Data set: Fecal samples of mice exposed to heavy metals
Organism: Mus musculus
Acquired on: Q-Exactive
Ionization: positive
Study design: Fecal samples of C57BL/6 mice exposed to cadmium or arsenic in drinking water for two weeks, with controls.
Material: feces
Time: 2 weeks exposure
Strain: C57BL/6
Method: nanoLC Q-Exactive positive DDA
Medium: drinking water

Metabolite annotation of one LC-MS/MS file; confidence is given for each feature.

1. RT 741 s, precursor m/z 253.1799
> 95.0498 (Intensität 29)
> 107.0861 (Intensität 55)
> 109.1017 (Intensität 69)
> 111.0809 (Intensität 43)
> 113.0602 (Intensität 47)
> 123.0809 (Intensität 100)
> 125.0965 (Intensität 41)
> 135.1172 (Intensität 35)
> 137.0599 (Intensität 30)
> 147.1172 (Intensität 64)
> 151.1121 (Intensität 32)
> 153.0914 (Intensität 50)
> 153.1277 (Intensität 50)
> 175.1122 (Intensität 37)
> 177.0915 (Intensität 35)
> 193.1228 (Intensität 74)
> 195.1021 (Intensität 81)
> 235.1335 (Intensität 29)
The ion is C15H25O3+.
Assigned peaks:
- 95.0498: C6H7O+ (loss of C9H18O2)
- 107.0861: C8H11+ (loss of C7H14O3)
- 109.1017: C8H13+ (loss of C7H12O3)
- 111.0809: C7H11O+ (loss of C8H14O2)
- 113.0602: C6H9O2+ (loss of C9H16O)
- 123.0809: C8H11O+ (loss of C7H14O2)
- 125.0965: C8H13O+ (loss of C7H12O2)
- 135.1172: C10H15+ (loss of C5H10O3)
- 137.0599: C8H9O2+ (loss of C7H16O)
- 147.1172: C11H15+ (loss of C4H10O3)
- 151.1121: C10H15O+ (loss of C5H10O2)
- 153.0914: C9H13O2+ (loss of C6H12O)
- 153.1277: C10H17O+ (loss of C5H8O2)
- 175.1122: C12H15O+ (loss of C3H10O2)
- 193.1228: C12H17O2+ (loss of C3H8O)
- 195.1021: C11H15O3+ (loss of C4H10)

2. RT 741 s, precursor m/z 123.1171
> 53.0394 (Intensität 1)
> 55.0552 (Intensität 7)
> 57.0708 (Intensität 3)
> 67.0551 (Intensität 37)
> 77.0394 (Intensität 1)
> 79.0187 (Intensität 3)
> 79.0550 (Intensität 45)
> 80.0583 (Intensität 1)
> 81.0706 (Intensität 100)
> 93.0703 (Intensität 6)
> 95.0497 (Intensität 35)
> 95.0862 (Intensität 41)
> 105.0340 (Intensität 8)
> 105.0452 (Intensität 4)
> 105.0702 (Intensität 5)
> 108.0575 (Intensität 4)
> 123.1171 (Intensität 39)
The ion is C9H15+.
Assigned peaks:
- 55.0552: C4H7+ (loss of C5H8)
- 67.0551: C5H7+ (loss of C4H8)
- 79.0550: C6H7+ (loss of C3H8)
- 81.0706: C6H9+ (loss of C3H6)
- 93.0703: C7H9+ (loss of C2H6)
- 95.0862: C7H11+ (loss of C2H4)
- 123.1171: C9H15+ precursor

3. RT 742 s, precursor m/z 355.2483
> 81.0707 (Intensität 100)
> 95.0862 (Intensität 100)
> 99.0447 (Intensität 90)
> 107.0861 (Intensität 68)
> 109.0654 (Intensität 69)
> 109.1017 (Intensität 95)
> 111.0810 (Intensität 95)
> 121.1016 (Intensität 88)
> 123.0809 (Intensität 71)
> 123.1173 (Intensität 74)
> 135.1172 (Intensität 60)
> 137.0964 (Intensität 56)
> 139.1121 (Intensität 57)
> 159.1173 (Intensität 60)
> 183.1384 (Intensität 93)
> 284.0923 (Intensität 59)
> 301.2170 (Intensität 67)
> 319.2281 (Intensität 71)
Likely formula C20H34O5 ([M+H]+, ion C20H35O5+).
Assigned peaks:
- 81.0707: C6H9+
- 95.0862: C7H11+
- 99.0447: C5H7O2+
- 107.0861: C8H11+
- 109.0654: C7H9O+
- 109.1017: C8H13+
- 111.0810: C7H11O+
- 121.1016: C9H13+
- 123.0809: C8H11O+
- 123.1173: C9H15+
- 135.1172: C10H15+
- 137.0964: C9H13O+
- 139.1121: C9H15O+
- 159.1173: C12H15+ (loss of C8H20O5)
- 183.1384: C11H19O2+ (loss of C9H16O3)
- 301.2170: C20H29O2+ (loss of 3 H2O)
- 319.2281: C20H31O3+ (loss of 2 H2O)

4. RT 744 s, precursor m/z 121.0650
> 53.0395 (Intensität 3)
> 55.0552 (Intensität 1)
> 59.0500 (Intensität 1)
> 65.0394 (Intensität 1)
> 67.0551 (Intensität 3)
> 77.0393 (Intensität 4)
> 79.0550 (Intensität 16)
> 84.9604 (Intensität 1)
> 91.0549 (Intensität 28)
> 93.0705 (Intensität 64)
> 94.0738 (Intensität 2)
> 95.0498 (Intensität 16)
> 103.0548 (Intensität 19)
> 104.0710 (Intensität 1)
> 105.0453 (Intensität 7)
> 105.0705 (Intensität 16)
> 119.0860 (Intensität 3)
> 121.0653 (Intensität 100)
The ion is C8H9O+. Likely class: Benzene and substituted derivatives.
Assigned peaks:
- 53.0395: C4H5+ (loss of C4H4O)
- 67.0551: C5H7+ (loss of C3H2O)
- 77.0393: C6H5+ (loss of C2H4O)
- 79.0550: C6H7+ (loss of C2H2O)
- 91.0549: C7H7+ (loss of CH2O)
- 93.0705: C7H9+ (loss of CO)
- 95.0498: C6H7O+ (loss of C2H2)
- 103.0548: C8H7+ (loss of H2O)
- 121.0653: C8H9O+ precursor

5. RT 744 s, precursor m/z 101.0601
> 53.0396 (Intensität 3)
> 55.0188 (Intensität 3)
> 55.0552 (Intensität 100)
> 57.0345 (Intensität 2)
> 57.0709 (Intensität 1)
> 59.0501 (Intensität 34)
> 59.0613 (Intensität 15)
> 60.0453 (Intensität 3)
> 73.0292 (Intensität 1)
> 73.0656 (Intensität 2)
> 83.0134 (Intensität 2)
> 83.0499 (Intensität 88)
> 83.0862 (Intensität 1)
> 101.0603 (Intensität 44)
The ion is C5H9O2+. Likely class: Lactones.
Assigned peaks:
- 55.0552: C4H7+ (loss of CH2O2)
- 59.0501: C3H7O+ (loss of C2H2O)
- 83.0499: C5H7O+ (loss of H2O)
- 101.0603: C5H9O2+ precursor

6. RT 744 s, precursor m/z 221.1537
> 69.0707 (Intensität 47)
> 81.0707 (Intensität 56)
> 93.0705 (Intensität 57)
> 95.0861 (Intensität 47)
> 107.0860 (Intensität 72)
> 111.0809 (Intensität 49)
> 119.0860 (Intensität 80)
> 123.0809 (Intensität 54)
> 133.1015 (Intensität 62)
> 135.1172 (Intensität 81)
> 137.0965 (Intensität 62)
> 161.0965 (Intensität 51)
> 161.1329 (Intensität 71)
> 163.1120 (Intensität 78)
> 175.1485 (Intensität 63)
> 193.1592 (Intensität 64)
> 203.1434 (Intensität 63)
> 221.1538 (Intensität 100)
The ion is C14H21O2+.
Assigned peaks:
- 69.0707: C5H9+ (loss of C9H12O2)
- 81.0707: C6H9+ (loss of C8H12O2)
- 93.0705: C7H9+ (loss of C7H12O2)
- 95.0861: C7H11+ (loss of C7H10O2)
- 107.0860: C8H11+ (loss of C6H10O2)
- 111.0809: C7H11O+ (loss of C7H10O)
- 119.0860: C9H11+ (loss of C5H10O2)
- 123.0809: C8H11O+ (loss of C6H10O)
- 133.1015: C10H13+ (loss of C4H8O2)
- 135.1172: C10H15+ (loss of C4H6O2)
- 137.0965: C9H13O+ (loss of C5H8O)
- 161.0965: C11H13O+ (loss of C3H8O)
- 161.1329: C12H17+ (loss of C2H4O2)
- 163.1120: C11H15O+ (loss of C3H6O)
- 175.1485: C13H19+ (loss of CH2O2)
- 193.1592: C13H21O+ (loss of CO)
- 203.1434: C14H19O+ (loss of H2O)
- 221.1538: C14H21O2+ precursor

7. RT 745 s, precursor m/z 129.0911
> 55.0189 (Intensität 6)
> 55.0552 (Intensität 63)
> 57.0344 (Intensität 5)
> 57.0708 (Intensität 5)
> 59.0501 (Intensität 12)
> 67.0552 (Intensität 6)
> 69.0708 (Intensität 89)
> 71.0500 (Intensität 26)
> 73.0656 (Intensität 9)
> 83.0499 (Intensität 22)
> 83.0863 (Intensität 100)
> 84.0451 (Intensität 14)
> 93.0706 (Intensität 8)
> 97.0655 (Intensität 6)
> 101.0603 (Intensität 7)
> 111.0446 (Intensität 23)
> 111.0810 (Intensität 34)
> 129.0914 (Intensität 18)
Likely formula C7H12O2 ([M+H]+, ion C7H13O2+).
Assigned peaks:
- 55.0189: C3H3O+ (loss of C4H10O)
- 55.0552: C4H7+ (loss of C3H6O2)
- 57.0344: C3H5O+ (loss of C4H8O)
- 57.0708: C4H9+ (loss of C3H4O2)
- 59.0501: C3H7O+ (loss of C4H6O)
- 67.0552: C5H7+ (loss of C2H6O2)
- 69.0708: C5H9+ (loss of C2H4O2)
- 71.0500: C4H7O+ (loss of C3H6O)
- 73.0656: C4H9O+ (loss of C3H4O)
- 83.0499: C5H7O+ (loss of C2H6O)
- 83.0863: C6H11+ (loss of CH2O2)
- 93.0706: C7H9+ (loss of 2 H2O)
- 97.0655: C6H9O+ (loss of CH4O)
- 101.0603: C5H9O2+ (loss of C2H4)
- 111.0810: C7H11O+ (loss of H2O)
- 129.0914: C7H13O2+ precursor

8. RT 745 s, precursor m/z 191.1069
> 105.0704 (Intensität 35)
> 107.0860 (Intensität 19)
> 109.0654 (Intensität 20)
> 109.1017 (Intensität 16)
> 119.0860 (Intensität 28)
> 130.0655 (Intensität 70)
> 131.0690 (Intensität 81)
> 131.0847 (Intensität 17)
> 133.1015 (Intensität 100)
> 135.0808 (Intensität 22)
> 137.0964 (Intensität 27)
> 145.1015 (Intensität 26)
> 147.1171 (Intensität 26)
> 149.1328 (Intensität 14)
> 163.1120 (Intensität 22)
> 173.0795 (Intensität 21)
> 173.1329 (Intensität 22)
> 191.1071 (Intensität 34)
The ion is C12H15O2+.
Assigned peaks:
- 105.0704: C8H9+ (loss of C4H6O2)
- 107.0860: C8H11+ (loss of C4H4O2)
- 109.0654: C7H9O+ (loss of C5H6O)
- 109.1017: C8H13+ (loss of C4H2O2)
- 119.0860: C9H11+ (loss of C3H4O2)
- 133.1015: C10H13+ (loss of C2H2O2)
- 135.0808: C9H11O+ (loss of C3H4O)
- 137.0964: C9H13O+ (loss of C3H2O)
- 145.1015: C11H13+ (loss of CH2O2)
- 147.1171: C11H15+ (loss of CO2)
- 163.1120: C11H15O+ (loss of CO)
- 191.1071: C12H15O2+ precursor

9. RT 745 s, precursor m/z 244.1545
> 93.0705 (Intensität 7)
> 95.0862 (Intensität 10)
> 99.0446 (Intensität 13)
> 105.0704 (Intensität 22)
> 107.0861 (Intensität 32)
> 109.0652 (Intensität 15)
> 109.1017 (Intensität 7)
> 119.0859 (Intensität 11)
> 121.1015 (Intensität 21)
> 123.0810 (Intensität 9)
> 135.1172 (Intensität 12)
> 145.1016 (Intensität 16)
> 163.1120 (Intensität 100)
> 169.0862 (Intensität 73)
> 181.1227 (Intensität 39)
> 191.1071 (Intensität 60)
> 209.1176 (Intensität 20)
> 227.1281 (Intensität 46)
The ion is C12H22NO4+.
Assigned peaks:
- 93.0705: C7H9+ (loss of C5H13NO4)
- 95.0862: C7H11+ (loss of C5H11NO4)
- 99.0446: C5H7O2+ (loss of C7H15NO2)
- 105.0704: C8H9+ (loss of C4H13NO4)
- 107.0861: C8H11+ (loss of C4H11NO4)
- 109.0652: C7H9O+ (loss of C5H13NO3)
- 109.1017: C8H13+ (loss of C4H9NO4)
- 119.0859: C9H11+ (loss of C3H11NO4)
- 121.1015: C9H13+ (loss of C3H9NO4)
- 123.0810: C8H11O+ (loss of C4H11NO3)
- 135.1172: C10H15+ (loss of C2H7NO4)
- 145.1016: C11H13+ (loss of CH9NO4)
- 163.1120: C11H15O+ (loss of CH7NO3)
- 169.0862: C9H13O3+ (loss of C3H9NO)
- 181.1227: C11H17O2+ (loss of CH5NO2)
- 191.1071: C12H15O2+ (loss of 2 H2O + NH3)
- 209.1176: C12H17O3+ (loss of H2O + NH3)
- 227.1281: C12H19O4+ (loss of NH3)

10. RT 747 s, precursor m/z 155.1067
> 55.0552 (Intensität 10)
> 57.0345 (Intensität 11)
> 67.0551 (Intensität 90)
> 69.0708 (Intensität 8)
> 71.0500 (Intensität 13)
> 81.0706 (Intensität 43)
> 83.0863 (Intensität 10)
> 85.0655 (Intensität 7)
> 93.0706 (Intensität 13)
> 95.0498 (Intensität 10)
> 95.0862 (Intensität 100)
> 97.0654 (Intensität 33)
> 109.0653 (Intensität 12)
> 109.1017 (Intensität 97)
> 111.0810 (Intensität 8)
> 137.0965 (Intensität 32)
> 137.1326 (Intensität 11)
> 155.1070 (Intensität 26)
The ion is C9H15O2+.
Assigned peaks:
- 55.0552: C4H7+ (loss of C5H8O2)
- 57.0345: C3H5O+ (loss of C6H10O)
- 67.0551: C5H7+ (loss of C4H8O2)
- 69.0708: C5H9+ (loss of C4H6O2)
- 71.0500: C4H7O+ (loss of C5H8O)
- 81.0706: C6H9+ (loss of C3H6O2)
- 83.0863: C6H11+ (loss of C3H4O2)
- 85.0655: C5H9O+ (loss of C4H6O)
- 93.0706: C7H9+ (loss of C2H6O2)
- 95.0498: C6H7O+ (loss of C3H8O)
- 95.0862: C7H11+ (loss of C2H4O2)
- 97.0654: C6H9O+ (loss of C3H6O)
- 109.0653: C7H9O+ (loss of C2H6O)
- 109.1017: C8H13+ (loss of CH2O2)
- 111.0810: C7H11O+ (loss of C2H4O)
- 137.0965: C9H13O+ (loss of H2O)
- 155.1070: C9H15O2+ precursor

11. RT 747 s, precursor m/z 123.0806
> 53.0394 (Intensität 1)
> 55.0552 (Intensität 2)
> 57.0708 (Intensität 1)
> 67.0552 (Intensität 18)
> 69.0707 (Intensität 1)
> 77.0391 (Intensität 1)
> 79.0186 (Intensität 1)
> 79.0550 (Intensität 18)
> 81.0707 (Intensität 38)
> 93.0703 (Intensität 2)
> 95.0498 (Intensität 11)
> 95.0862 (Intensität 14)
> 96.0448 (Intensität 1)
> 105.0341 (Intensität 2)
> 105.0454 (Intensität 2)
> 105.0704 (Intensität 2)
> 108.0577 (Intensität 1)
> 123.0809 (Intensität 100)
The ion is C8H11O+.
Assigned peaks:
- 55.0552: C4H7+ (loss of C4H4O)
- 67.0552: C5H7+ (loss of C3H4O)
- 79.0550: C6H7+ (loss of C2H4O)
- 81.0707: C6H9+ (loss of C2H2O)
- 93.0703: C7H9+ (loss of CH2O)
- 95.0498: C6H7O+ (loss of C2H4)
- 95.0862: C7H11+ (loss of CO)
- 105.0704: C8H9+ (loss of H2O)
- 123.0809: C8H11O+ precursor

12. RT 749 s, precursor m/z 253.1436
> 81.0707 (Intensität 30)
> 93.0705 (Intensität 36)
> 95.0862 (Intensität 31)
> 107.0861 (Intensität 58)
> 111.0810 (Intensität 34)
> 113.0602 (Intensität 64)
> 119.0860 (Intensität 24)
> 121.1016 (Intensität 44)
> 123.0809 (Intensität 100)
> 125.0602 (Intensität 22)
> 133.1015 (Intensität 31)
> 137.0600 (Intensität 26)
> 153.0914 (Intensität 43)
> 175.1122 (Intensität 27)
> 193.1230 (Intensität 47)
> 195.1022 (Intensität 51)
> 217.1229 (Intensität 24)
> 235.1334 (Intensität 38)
The ion is C14H21O4+.
Assigned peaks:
- 81.0707: C6H9+ (loss of C8H12O4)
- 93.0705: C7H9+ (loss of C7H12O4)
- 95.0862: C7H11+ (loss of C7H10O4)
- 107.0861: C8H11+ (loss of C6H10O4)
- 111.0810: C7H11O+ (loss of C7H10O3)
- 113.0602: C6H9O2+ (loss of C8H12O2)
- 119.0860: C9H11+ (loss of C5H10O4)
- 121.1016: C9H13+ (loss of C5H8O4)
- 123.0809: C8H11O+ (loss of C6H10O3)
- 125.0602: C7H9O2+ (loss of C7H12O2)
- 133.1015: C10H13+ (loss of C4H8O4)
- 137.0600: C8H9O2+ (loss of C6H12O2)
- 153.0914: C9H13O2+ (loss of C5H8O2)
- 175.1122: C12H15O+ (loss of C2H6O3)
- 193.1230: C12H17O2+ (loss of C2H4O2)
- 195.1022: C11H15O3+ (loss of C3H6O)
- 217.1229: C14H17O2+ (loss of 2 H2O)
- 235.1334: C14H19O3+ (loss of H2O)

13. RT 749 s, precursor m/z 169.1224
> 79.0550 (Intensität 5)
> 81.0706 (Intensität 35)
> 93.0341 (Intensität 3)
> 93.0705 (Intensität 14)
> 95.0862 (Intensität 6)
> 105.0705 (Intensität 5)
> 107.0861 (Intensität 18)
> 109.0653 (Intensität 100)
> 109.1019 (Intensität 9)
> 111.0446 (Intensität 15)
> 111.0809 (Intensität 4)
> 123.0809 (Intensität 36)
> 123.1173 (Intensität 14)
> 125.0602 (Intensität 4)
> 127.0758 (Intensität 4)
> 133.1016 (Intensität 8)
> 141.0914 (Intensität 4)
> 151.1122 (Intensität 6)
The ion is C10H17O2+.
Assigned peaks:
- 79.0550: C6H7+ (loss of C4H10O2)
- 81.0706: C6H9+ (loss of C4H8O2)
- 93.0705: C7H9+ (loss of C3H8O2)
- 95.0862: C7H11+ (loss of C3H6O2)
- 105.0705: C8H9+ (loss of C2H8O2)
- 107.0861: C8H11+ (loss of C2H6O2)
- 109.0653: C7H9O+ (loss of C3H8O)
- 109.1019: C8H13+ (loss of C2H4O2)
- 111.0446: C6H7O2+ (loss of C4H10)
- 123.0809: C8H11O+ (loss of C2H6O)
- 123.1173: C9H15+ (loss of CH2O2)
- 127.0758: C7H11O2+ (loss of C3H6)
- 133.1016: C10H13+ (loss of 2 H2O)
- 151.1122: C10H15O+ (loss of H2O)

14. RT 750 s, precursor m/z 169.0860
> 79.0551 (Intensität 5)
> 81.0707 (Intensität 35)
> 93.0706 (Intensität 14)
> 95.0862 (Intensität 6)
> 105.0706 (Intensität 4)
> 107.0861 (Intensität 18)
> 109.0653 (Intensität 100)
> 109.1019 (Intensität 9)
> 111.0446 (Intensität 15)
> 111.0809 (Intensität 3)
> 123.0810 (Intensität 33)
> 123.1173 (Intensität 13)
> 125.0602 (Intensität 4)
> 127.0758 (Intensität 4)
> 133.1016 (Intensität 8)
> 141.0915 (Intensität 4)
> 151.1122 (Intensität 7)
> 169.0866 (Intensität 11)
The ion is C9H13O3+.
Assigned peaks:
- 79.0551: C6H7+ (loss of C3H6O3)
- 81.0707: C6H9+ (loss of C3H4O3)
- 93.0706: C7H9+ (loss of C2H4O3)
- 95.0862: C7H11+ (loss of C2H2O3)
- 105.0706: C8H9+ (loss of CH2O2 + H2O)
- 107.0861: C8H11+ (loss of CH2O3)
- 109.0653: C7H9O+ (loss of C2H4O2)
- 111.0446: C6H7O2+ (loss of C3H6O)
- 123.0810: C8H11O+ (loss of CH2O2)
- 127.0758: C7H11O2+ (loss of C2H2O)
- 141.0915: C8H13O2+ (loss of CO)
- 169.0866: C9H13O3+ precursor

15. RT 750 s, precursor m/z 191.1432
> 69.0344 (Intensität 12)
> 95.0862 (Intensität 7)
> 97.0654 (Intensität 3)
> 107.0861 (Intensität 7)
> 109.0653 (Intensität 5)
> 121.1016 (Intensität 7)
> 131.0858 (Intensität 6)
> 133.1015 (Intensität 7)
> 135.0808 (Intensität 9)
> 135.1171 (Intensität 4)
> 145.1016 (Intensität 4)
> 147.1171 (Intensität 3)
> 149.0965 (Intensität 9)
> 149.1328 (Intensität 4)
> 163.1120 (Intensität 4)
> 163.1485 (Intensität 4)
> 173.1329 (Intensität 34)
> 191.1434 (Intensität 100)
The ion is C13H19O+.
Assigned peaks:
- 69.0344: C4H5O+ (loss of C9H14)
- 95.0862: C7H11+ (loss of C6H8O)
- 97.0654: C6H9O+ (loss of C7H10)
- 107.0861: C8H11+ (loss of C5H8O)
- 109.0653: C7H9O+ (loss of C6H10)
- 121.1016: C9H13+ (loss of C4H6O)
- 131.0858: C10H11+ (loss of C3H8O)
- 133.1015: C10H13+ (loss of C3H6O)
- 135.0808: C9H11O+ (loss of C4H8)
- 135.1171: C10H15+ (loss of C3H4O)
- 145.1016: C11H13+ (loss of C2H6O)
- 147.1171: C11H15+ (loss of C2H4O)
- 149.0965: C10H13O+ (loss of C3H6)
- 149.1328: C11H17+ (loss of C2H2O)
- 163.1120: C11H15O+ (loss of C2H4)
- 163.1485: C12H19+ (loss of CO)
- 173.1329: C13H17+ (loss of H2O)
- 191.1434: C13H19O+ precursor

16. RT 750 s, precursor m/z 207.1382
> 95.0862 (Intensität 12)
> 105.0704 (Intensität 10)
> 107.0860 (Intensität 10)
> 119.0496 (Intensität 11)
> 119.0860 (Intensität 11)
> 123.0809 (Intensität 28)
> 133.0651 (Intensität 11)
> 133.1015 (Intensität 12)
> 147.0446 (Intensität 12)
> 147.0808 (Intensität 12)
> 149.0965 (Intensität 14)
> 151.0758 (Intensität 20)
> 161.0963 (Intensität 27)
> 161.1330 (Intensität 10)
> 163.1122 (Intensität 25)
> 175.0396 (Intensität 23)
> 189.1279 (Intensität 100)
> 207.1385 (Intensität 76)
The ion is C13H19O2+.
Assigned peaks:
- 95.0862: C7H11+ (loss of C6H8O2)
- 105.0704: C8H9+ (loss of C5H10O2)
- 107.0860: C8H11+ (loss of C5H8O2)
- 119.0496: C8H7O+ (loss of C5H12O)
- 119.0860: C9H11+ (loss of C4H8O2)
- 123.0809: C8H11O+ (loss of C5H8O)
- 133.0651: C9H9O+ (loss of C4H10O)
- 133.1015: C10H13+ (loss of C3H6O2)
- 147.0808: C10H11O+ (loss of C3H8O)
- 149.0965: C10H13O+ (loss of C3H6O)
- 151.0758: C9H11O2+ (loss of C4H8)
- 161.0963: C11H13O+ (loss of C2H6O)
- 161.1330: C12H17+ (loss of CH2O2)
- 163.1122: C11H15O+ (loss of C2H4O)
- 189.1279: C13H17O+ (loss of H2O)
- 207.1385: C13H19O2+ precursor

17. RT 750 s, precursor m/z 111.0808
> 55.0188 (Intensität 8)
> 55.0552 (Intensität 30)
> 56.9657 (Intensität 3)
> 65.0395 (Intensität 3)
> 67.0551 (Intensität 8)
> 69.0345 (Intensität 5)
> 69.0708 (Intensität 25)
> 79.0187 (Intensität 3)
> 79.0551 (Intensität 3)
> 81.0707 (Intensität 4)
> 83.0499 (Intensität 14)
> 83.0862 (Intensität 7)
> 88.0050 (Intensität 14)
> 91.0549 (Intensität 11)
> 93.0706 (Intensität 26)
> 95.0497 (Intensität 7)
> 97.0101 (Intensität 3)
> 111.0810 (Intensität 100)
The ion is C7H11O+.
Assigned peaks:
- 55.0188: C3H3O+ (loss of C4H8)
- 55.0552: C4H7+ (loss of C3H4O)
- 65.0395: C5H5+ (loss of C2H6O)
- 67.0551: C5H7+ (loss of C2H4O)
- 69.0345: C4H5O+ (loss of C3H6)
- 69.0708: C5H9+ (loss of C2H2O)
- 79.0551: C6H7+ (loss of CH4O)
- 81.0707: C6H9+ (loss of CH2O)
- 83.0499: C5H7O+ (loss of C2H4)
- 83.0862: C6H11+ (loss of CO)
- 93.0706: C7H9+ (loss of H2O)
- 95.0497: C6H7O+ (loss of CH4)
- 111.0810: C7H11O+ precursor

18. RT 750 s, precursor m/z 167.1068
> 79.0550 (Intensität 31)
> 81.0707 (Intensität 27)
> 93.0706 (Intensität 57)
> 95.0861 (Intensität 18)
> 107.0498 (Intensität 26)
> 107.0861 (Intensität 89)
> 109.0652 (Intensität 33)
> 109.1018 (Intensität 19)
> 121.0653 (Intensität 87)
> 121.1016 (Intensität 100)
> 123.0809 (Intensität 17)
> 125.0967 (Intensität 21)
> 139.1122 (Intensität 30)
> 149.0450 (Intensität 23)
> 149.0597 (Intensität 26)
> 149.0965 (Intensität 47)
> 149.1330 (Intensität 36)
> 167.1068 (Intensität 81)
The ion is C10H15O2+.
Assigned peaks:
- 79.0550: C6H7+ (loss of C4H8O2)
- 81.0707: C6H9+ (loss of C4H6O2)
- 93.0706: C7H9+ (loss of C3H6O2)
- 95.0861: C7H11+ (loss of C3H4O2)
- 107.0498: C7H7O+ (loss of C3H8O)
- 107.0861: C8H11+ (loss of C2H4O2)
- 109.0652: C7H9O+ (loss of C3H6O)
- 109.1018: C8H13+ (loss of C2H2O2)
- 121.0653: C8H9O+ (loss of C2H6O)
- 121.1016: C9H13+ (loss of CH2O2)
- 123.0809: C8H11O+ (loss of C2H4O)
- 125.0967: C8H13O+ (loss of C2H2O)
- 139.1122: C9H15O+ (loss of CO)
- 149.0965: C10H13O+ (loss of H2O)
- 167.1068: C10H15O2+ precursor

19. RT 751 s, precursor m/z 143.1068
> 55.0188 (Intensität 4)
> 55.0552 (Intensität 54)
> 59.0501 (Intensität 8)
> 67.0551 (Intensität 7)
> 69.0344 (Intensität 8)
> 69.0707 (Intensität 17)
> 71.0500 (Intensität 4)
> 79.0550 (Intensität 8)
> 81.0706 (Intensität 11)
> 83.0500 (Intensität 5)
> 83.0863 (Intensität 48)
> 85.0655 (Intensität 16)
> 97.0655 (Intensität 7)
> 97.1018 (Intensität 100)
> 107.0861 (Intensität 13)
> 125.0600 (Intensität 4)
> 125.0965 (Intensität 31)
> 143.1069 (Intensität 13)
Likely formula C8H14O2 ([M+H]+, ion C8H15O2+).
Assigned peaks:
- 55.0188: C3H3O+ (loss of C5H12O)
- 55.0552: C4H7+ (loss of C4H8O2)
- 59.0501: C3H7O+ (loss of C5H8O)
- 67.0551: C5H7+ (loss of C3H8O2)
- 69.0344: C4H5O+ (loss of C4H10O)
- 69.0707: C5H9+ (loss of C3H6O2)
- 79.0550: C6H7+ (loss of C2H8O2)
- 81.0706: C6H9+ (loss of C2H6O2)
- 83.0500: C5H7O+ (loss of C3H8O)
- 83.0863: C6H11+ (loss of C2H4O2)
- 85.0655: C5H9O+ (loss of C3H6O)
- 97.0655: C6H9O+ (loss of C2H6O)
- 97.1018: C7H13+ (loss of CH2O2)
- 107.0861: C8H11+ (loss of 2 H2O)
- 125.0965: C8H13O+ (loss of H2O)
- 143.1069: C8H15O2+ precursor

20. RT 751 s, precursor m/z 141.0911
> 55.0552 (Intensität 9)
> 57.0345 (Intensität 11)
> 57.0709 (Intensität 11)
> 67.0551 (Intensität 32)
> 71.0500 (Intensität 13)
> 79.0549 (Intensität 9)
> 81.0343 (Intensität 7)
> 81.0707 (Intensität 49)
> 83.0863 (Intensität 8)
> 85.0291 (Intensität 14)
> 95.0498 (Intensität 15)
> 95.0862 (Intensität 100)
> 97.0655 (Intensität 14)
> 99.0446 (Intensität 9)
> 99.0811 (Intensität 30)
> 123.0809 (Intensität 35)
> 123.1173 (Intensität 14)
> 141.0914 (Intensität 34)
The ion is C8H13O2+.
Possible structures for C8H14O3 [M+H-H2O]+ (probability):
- 4-keto-n-caprylic acid, CCCCC(=O)CCC(=O)O 10%
- not listed 90%
Assigned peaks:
- 55.0552: C4H7+ (loss of C4H6O2)
- 57.0345: C3H5O+ (loss of C5H8O)
- 57.0709: C4H9+ (loss of C4H4O2)
- 67.0551: C5H7+ (loss of C3H6O2)
- 71.0500: C4H7O+ (loss of C4H6O)
- 79.0549: C6H7+ (loss of C2H6O2)
- 81.0343: C5H5O+ (loss of C3H8O)
- 81.0707: C6H9+ (loss of C2H4O2)
- 83.0863: C6H11+ (loss of C2H2O2)
- 85.0291: C4H5O2+ (loss of C4H8)
- 95.0498: C6H7O+ (loss of C2H6O)
- 95.0862: C7H11+ (loss of CH2O2)
- 97.0655: C6H9O+ (loss of C2H4O)
- 99.0446: C5H7O2+ (loss of C3H6)
- 99.0811: C6H11O+ (loss of C2H2O)
- 123.0809: C8H11O+ (loss of H2O)
- 141.0914: C8H13O2+ precursor

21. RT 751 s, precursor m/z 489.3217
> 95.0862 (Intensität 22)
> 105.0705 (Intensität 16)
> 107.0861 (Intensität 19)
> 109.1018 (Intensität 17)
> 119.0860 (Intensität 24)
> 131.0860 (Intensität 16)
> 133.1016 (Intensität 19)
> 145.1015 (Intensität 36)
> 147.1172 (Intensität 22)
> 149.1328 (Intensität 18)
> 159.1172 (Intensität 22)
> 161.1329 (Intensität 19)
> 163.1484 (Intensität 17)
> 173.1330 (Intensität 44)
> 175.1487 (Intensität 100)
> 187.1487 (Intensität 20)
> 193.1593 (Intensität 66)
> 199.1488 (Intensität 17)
The ion is C29H45O6+.
Possible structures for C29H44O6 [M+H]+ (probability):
- CC1(C)CCC2(C(=O)O)CCC3=C(CCC4C3(C)CCC3C4(C)CC(O)C(O)C3(C)C(=O)O)C2C1 16%
- not listed 84%
Assigned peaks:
- 95.0862: C7H11+
- 105.0705: C8H9+
- 107.0861: C8H11+
- 109.1018: C8H13+
- 119.0860: C9H11+
- 131.0860: C10H11+
- 133.1016: C10H13+
- 145.1015: C11H13+
- 147.1172: C11H15+
- 149.1328: C11H17+
- 159.1172: C12H15+
- 161.1329: C12H17+
- 163.1484: C12H19+
- 173.1330: C13H17+
- 175.1487: C13H19+
- 187.1487: C14H19+
- 193.1593: C13H21O+
- 199.1488: C15H19+

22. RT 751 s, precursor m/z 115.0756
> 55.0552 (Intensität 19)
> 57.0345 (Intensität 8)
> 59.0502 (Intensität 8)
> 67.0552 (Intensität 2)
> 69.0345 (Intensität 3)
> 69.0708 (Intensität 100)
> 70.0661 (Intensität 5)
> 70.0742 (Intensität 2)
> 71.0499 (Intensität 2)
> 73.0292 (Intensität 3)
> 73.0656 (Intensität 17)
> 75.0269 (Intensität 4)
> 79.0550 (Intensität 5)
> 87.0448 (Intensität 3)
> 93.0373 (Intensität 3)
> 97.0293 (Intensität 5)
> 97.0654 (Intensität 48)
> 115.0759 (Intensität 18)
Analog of Mevalolactone (CC1(O)CCOC(=O)C1); mass difference -15.9949, -O. (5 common, 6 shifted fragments) Likely C6H10O2, observed as [M+H]+. Probably one oxygen fewer (a deoxy form); the site is not known. Treat the relationship as a lead only.
Assigned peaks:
- 55.0552: C4H7+ (loss of C2H4O2)
- 59.0502: C3H7O+ (loss of C3H4O)
- 67.0552: C5H7+ (loss of CH4O2)
- 69.0345: C4H5O+ (loss of C2H6O)
- 69.0708: C5H9+ (loss of CH2O2)
- 71.0499: C4H7O+ (loss of C2H4O)
- 73.0656: C4H9O+ (loss of C2H2O)
- 79.0550: C6H7+ (loss of 2 H2O)
- 87.0448: C4H7O2+ (loss of C2H4)
- 97.0654: C6H9O+ (loss of H2O)
- 115.0759: C6H11O2+ precursor

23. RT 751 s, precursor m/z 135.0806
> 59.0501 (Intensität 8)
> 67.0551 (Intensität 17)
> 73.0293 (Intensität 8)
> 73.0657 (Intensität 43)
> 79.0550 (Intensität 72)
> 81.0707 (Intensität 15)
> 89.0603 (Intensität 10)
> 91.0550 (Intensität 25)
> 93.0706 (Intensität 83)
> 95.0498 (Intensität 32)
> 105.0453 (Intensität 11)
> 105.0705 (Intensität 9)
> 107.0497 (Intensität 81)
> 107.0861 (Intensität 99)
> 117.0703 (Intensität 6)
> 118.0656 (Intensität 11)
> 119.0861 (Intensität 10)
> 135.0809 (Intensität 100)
The ion is C9H11O+.
Assigned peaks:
- 59.0501: C3H7O+ (loss of C6H4)
- 67.0551: C5H7+ (loss of C4H4O)
- 79.0550: C6H7+ (loss of C3H4O)
- 81.0707: C6H9+ (loss of C3H2O)
- 91.0550: C7H7+ (loss of C2H4O)
- 93.0706: C7H9+ (loss of C2H2O)
- 95.0498: C6H7O+ (loss of C3H4)
- 105.0705: C8H9+ (loss of CH2O)
- 107.0497: C7H7O+ (loss of C2H4)
- 107.0861: C8H11+ (loss of CO)
- 117.0703: C9H9+ (loss of H2O)
- 135.0809: C9H11O+ precursor

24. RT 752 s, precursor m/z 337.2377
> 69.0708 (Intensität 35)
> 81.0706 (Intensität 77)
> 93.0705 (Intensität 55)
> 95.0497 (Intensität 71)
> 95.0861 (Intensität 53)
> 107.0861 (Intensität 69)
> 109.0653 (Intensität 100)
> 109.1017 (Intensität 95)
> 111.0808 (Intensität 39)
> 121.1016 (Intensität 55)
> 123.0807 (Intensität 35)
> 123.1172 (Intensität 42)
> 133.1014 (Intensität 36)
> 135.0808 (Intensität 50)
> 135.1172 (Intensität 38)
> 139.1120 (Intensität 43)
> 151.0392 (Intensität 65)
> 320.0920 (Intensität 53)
Likely formula C20H32O4 ([M+H]+, ion C20H33O4+).
Assigned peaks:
- 69.0708: C5H9+
- 81.0706: C6H9+
- 93.0705: C7H9+
- 95.0497: C6H7O+
- 95.0861: C7H11+
- 107.0861: C8H11+
- 109.0653: C7H9O+
- 109.1017: C8H13+
- 111.0808: C7H11O+
- 121.1016: C9H13+
- 123.0807: C8H11O+
- 123.1172: C9H15+
- 133.1014: C10H13+
- 135.0808: C9H11O+
- 135.1172: C10H15+
- 139.1120: C9H15O+ (loss of C11H18O3)
- 151.0392: C8H7O3+ (loss of C12H26O)

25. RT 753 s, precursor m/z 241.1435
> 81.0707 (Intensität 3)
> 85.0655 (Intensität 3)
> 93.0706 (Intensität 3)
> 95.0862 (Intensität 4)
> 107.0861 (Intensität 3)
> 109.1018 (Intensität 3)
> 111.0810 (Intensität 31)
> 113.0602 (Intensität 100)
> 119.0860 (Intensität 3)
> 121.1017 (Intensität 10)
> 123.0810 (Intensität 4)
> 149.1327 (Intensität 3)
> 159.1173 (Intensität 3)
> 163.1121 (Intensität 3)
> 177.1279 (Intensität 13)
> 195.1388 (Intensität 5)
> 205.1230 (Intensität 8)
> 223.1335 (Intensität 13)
Likely formula C13H20O4 ([M+H]+, ion C13H21O4+).
Assigned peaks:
- 111.0810: C7H11O+ (loss of C6H10O3)
- 113.0602: C6H9O2+ (loss of C7H12O2)
- 121.1017: C9H13+ (loss of C4H8O4)
- 177.1279: C12H17O+ (loss of CH2O2 + H2O)
- 195.1388: C12H19O2+ (loss of CH2O2)
- 205.1230: C13H17O2+ (loss of 2 H2O)
- 223.1335: C13H19O3+ (loss of H2O)

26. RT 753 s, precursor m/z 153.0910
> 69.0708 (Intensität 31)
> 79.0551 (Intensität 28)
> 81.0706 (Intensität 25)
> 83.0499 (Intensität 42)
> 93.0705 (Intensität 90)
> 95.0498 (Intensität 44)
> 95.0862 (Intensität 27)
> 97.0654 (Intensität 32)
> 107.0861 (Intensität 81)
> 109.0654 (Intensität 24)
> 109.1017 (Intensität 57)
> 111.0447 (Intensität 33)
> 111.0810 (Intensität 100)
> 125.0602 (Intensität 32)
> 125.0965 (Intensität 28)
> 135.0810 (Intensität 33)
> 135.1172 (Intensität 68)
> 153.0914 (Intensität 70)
The ion is C9H13O2+.
Assigned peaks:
- 69.0708: C5H9+ (loss of C4H4O2)
- 79.0551: C6H7+ (loss of C3H6O2)
- 81.0706: C6H9+ (loss of C3H4O2)
- 83.0499: C5H7O+ (loss of C4H6O)
- 93.0705: C7H9+ (loss of C2H4O2)
- 95.0498: C6H7O+ (loss of C3H6O)
- 95.0862: C7H11+ (loss of C2H2O2)
- 97.0654: C6H9O+ (loss of C3H4O)
- 107.0861: C8H11+ (loss of CH2O2)
- 109.0654: C7H9O+ (loss of C2H4O)
- 109.1017: C8H13+ (loss of CO2)
- 111.0447: C6H7O2+ (loss of C3H6)
- 111.0810: C7H11O+ (loss of C2H2O)
- 125.0602: C7H9O2+ (loss of C2H4)
- 125.0965: C8H13O+ (loss of CO)
- 135.0810: C9H11O+ (loss of H2O)
- 153.0914: C9H13O2+ precursor

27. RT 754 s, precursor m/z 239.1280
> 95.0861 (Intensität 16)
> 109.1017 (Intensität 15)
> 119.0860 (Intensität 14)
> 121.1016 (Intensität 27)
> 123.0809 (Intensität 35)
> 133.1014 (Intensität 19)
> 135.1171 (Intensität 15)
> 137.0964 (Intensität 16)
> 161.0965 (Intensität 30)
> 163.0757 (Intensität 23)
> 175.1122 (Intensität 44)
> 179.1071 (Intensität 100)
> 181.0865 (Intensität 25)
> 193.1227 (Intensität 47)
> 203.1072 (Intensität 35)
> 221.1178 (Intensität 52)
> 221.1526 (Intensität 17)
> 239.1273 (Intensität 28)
Likely formula C13H18O4 ([M+H]+, ion C13H19O4+).
Assigned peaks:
- 95.0861: C7H11+ (loss of C6H8O4)
- 109.1017: C8H13+ (loss of C5H6O4)
- 119.0860: C9H11+ (loss of C4H8O4)
- 121.1016: C9H13+ (loss of C4H6O4)
- 123.0809: C8H11O+ (loss of C5H8O3)
- 133.1014: C10H13+ (loss of C3H6O4)
- 135.1171: C10H15+ (loss of C3H4O4)
- 137.0964: C9H13O+ (loss of C4H6O3)
- 161.0965: C11H13O+ (loss of C2H6O3)
- 163.0757: C10H11O2+ (loss of C3H8O2)
- 175.1122: C12H15O+ (loss of CH2O2 + H2O)
- 179.1071: C11H15O2+ (loss of C2H4O2)
- 181.0865: C10H13O3+ (loss of C3H6O)
- 193.1227: C12H17O2+ (loss of CH2O2)
- 203.1072: C13H15O2+ (loss of 2 H2O)
- 221.1178: C13H17O3+ (loss of H2O)
- 239.1273: C13H19O4+ precursor

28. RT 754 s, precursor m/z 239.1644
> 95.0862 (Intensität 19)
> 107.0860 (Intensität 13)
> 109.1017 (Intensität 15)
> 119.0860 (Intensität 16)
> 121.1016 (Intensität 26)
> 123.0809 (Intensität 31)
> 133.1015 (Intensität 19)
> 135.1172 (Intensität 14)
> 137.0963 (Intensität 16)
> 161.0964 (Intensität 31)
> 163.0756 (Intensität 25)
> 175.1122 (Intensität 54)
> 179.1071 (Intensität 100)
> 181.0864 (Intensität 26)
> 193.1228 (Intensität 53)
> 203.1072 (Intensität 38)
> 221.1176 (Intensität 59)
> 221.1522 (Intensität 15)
The ion is C14H23O3+.
Assigned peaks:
- 95.0862: C7H11+ (loss of C7H12O3)
- 107.0860: C8H11+ (loss of C6H12O3)
- 109.1017: C8H13+ (loss of C6H10O3)
- 119.0860: C9H11+ (loss of C5H12O3)
- 121.1016: C9H13+ (loss of C5H10O3)
- 123.0809: C8H11O+ (loss of C6H12O2)
- 133.1015: C10H13+ (loss of C4H10O3)
- 135.1172: C10H15+ (loss of C4H8O3)
- 137.0963: C9H13O+ (loss of C5H10O2)
- 161.0964: C11H13O+ (loss of C3H10O2)
- 175.1122: C12H15O+ (loss of C2H8O2)
- 179.1071: C11H15O2+ (loss of C3H8O)
- 181.0864: C10H13O3+ (loss of C4H10)
- 193.1228: C12H17O2+ (loss of C2H6O)

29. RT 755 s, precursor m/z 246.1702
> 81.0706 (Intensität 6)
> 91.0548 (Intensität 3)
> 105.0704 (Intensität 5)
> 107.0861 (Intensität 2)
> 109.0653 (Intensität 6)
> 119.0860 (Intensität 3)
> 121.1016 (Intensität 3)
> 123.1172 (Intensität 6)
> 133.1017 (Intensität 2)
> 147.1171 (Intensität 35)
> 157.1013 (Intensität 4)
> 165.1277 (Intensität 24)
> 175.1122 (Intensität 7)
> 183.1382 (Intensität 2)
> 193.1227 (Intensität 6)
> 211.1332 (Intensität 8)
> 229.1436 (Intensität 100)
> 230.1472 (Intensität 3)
The ion is C12H24NO4+. Likely class: Fatty Acyls.
Assigned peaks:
- 81.0706: C6H9+ (loss of C6H15NO4)
- 105.0704: C8H9+ (loss of C4H15NO4)
- 109.0653: C7H9O+ (loss of C5H15NO3)
- 123.1172: C9H15+ (loss of C3H9NO4)
- 147.1171: C11H15+ (loss of CH9NO4)
- 165.1277: C11H17O+ (loss of CH7NO3)
- 175.1122: C12H15O+ (loss of H9NO3)
- 193.1227: C12H17O2+ (loss of 2 H2O + NH3)
- 211.1332: C12H19O3+ (loss of H2O + NH3)
- 229.1436: C12H21O4+ (loss of NH3)
